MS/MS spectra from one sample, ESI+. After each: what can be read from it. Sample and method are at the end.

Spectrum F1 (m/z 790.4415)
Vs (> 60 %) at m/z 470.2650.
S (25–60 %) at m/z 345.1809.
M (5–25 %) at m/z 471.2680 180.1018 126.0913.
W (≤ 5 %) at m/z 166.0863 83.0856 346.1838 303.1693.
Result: No annotation. RT = 3.1 min

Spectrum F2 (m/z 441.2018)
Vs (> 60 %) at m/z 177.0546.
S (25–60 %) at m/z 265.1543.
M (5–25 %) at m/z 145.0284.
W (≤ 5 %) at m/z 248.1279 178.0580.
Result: C24H28N2O6, seen as [M+H]+. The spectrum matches Diferuloyl putrescine, COc1cc(C=CC(=O)NCCCCNC(=O)C=Cc2ccc(O)c(OC)c2)ccc1O (MSI level 2). RT = 3.2 min

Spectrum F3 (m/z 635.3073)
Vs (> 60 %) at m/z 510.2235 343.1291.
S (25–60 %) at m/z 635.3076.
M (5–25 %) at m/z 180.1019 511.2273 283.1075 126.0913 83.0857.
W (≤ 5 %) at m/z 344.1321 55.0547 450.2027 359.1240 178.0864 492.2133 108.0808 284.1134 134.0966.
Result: C34H43N4O8+; most likely C34H42N4O8 as [M+H]+. No structure assigned. Likely class: Tetrapyrroles and derivatives. Confidence 0.97. RT = 3.2 min

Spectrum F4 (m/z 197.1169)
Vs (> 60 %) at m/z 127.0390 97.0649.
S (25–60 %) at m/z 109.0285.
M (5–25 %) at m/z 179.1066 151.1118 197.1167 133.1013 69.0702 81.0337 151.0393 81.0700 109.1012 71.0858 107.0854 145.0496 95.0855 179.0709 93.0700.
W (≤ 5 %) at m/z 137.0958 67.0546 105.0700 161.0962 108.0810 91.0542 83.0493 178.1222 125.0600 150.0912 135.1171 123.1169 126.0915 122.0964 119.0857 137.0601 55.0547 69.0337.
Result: Ion formula C11H17O3+; adduct and structure open. Confidence 1.00. RT = 3.2 min

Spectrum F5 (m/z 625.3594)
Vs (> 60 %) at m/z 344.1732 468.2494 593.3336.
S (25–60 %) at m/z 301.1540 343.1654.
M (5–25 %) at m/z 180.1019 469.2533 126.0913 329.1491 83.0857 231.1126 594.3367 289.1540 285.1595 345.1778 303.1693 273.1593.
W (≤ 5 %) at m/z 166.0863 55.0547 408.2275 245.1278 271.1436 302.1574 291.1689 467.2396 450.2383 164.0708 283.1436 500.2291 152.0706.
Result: C34H49N4O7+; most likely C34H48N4O7 as [M+H]+. No structure assigned. Confidence 0.97. RT = 3.3 min

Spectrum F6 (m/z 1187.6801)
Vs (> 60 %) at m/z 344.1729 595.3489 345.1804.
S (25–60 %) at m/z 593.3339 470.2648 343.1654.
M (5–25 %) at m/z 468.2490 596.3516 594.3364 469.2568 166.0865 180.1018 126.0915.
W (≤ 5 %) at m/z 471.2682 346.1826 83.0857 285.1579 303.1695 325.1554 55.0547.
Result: Not annotated. RT = 3.3 min

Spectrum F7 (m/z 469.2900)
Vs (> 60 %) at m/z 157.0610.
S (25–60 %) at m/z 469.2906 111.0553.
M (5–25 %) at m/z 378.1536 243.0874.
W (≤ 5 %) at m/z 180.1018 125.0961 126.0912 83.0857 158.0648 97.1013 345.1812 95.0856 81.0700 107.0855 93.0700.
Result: Unassigned. RT = 3.3 min

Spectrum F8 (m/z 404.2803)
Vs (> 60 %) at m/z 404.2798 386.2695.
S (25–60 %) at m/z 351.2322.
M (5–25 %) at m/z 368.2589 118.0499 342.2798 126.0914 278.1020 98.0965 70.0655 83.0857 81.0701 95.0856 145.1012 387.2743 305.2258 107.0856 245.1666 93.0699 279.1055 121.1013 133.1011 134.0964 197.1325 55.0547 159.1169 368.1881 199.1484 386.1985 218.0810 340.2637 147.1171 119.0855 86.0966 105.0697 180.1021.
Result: C24H38NO4+; most likely C24H37NO4 as [M+H]+. No structure assigned. Confidence 0.82. RT = 3.3 min.
Ranked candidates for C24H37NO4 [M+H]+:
  20% CC(CCC(=O)O)C1CCC2C3CCC4CC(=O)CCC4(C)C3CC(=O)NC12C
  6% CC(CCC(N)=O)C1CCC2C3C(=O)CC4CC(O)CCC4(C)C3CC(=O)C12C (in silico)
  6% CCC1CCCCC(C)C(=O)C2=CC3C4CCCC4C(N)C(O)C3C2CC(=O)O1
  5% CNC1CCC2(C)C(CCC3C2CC(O)C2(C)C(C4=CC(=O)OC4)CCC32O)C1
  63% something else

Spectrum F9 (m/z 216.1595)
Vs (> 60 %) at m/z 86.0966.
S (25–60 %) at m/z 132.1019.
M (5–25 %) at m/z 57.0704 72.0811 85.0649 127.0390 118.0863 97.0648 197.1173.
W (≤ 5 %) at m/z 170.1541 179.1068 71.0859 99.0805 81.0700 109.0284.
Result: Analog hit: Leu-C7:0 | CCCCCCC(=O)NC(CC(C)C)C(=O)O | [M+H]+ | delta -28.0313 | -C2H4. Ion C11H22NO3+, neutral C11H21NO3. The scaffold is a hypothesis. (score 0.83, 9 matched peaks). RT = 3.4 min

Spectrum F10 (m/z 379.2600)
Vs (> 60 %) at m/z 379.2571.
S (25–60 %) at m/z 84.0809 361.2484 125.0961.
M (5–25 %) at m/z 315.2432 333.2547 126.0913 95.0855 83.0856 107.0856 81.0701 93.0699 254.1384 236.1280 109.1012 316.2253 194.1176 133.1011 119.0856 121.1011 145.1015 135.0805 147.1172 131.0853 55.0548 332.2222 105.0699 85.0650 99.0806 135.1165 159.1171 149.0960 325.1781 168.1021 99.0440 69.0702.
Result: Tentative composition C21H35N2O4+. Confidence 0.79. RT = 3.4 min

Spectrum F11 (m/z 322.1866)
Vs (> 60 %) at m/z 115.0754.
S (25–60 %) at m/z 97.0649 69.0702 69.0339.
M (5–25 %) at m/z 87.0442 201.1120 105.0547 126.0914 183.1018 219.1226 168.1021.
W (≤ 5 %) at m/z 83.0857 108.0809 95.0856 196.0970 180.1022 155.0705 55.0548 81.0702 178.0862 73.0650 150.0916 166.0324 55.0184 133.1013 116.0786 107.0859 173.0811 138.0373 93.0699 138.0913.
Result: C14H28NO7+; most likely C14H24O7 as [M+NH4]+. No structure assigned. Confidence 0.96. RT = 3.4 min

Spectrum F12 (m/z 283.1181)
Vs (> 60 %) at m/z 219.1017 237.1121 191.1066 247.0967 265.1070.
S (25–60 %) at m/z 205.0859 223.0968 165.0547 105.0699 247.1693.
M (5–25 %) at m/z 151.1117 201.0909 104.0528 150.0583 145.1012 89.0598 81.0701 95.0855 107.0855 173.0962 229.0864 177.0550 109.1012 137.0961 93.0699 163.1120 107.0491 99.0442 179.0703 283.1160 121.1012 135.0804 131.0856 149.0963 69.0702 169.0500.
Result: C14H19O6+; most likely C14H18O6 as [M+H]+. No structure assigned. Confidence 0.92. RT = 3.4 min

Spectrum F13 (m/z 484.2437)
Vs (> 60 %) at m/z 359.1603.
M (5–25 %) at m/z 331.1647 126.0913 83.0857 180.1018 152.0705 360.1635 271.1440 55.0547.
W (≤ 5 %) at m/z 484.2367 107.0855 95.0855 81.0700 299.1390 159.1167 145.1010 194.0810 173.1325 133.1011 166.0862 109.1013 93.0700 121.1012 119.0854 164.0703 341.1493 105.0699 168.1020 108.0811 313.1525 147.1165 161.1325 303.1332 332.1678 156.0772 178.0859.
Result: Ion formula C26H34N3O6+; adduct and structure open. Confidence 0.98. RT = 3.5 min

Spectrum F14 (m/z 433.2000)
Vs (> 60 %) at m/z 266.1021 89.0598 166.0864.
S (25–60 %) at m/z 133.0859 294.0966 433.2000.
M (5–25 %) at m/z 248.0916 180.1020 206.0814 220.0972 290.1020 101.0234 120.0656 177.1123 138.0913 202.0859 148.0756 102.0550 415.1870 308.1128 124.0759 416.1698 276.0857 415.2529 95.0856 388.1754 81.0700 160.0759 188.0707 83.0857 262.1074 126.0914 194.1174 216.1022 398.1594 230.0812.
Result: Ion formula C22H29N2O7+; adduct and structure open. Confidence 0.98. RT = 3.5 min

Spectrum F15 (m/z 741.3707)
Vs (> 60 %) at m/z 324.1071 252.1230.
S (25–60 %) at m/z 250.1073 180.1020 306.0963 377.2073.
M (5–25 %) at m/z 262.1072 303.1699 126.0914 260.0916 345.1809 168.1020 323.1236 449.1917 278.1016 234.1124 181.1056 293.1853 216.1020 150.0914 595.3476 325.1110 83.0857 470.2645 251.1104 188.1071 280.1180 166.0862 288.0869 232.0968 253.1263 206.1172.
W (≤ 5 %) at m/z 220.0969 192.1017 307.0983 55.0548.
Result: Not annotated. RT = 3.5 min

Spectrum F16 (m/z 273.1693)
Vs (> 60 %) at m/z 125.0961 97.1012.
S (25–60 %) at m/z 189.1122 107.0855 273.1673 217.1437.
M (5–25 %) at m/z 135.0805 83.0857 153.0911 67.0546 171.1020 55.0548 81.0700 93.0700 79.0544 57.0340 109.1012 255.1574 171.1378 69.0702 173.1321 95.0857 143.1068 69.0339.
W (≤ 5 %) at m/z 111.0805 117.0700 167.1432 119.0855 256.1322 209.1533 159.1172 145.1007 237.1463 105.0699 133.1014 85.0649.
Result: C14H25O5+; most likely C14H24O5 as [M+H]+. No structure assigned. Confidence 0.81. RT = 3.6 min

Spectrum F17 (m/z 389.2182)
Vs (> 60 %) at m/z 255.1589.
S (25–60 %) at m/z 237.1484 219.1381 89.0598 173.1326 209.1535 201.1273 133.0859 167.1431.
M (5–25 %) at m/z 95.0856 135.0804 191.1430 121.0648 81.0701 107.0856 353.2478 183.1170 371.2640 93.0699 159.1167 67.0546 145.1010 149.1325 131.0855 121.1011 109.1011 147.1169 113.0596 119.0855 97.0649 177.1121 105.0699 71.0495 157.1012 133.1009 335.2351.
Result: C19H33O8+; most likely C19H32O8 as [M+H]+. No structure assigned. Confidence 0.96. RT = 3.6 min

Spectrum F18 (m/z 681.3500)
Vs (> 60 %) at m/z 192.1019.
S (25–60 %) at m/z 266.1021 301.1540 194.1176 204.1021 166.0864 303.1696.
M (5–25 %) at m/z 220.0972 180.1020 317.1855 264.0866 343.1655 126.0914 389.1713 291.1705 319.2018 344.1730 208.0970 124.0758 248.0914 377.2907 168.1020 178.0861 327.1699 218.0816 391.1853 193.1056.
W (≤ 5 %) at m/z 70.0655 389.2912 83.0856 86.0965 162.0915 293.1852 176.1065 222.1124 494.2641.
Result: Not annotated. RT = 3.6 min

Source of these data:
Species: Homo sapiens
Acquired on: Q Exactive
Sample metadata: clinical group: healthy; extract: ethanol-water (9:1); method: C18 positive ESI, Q Exactive; material: feces
Project: Amerindians UrbanizationGradient
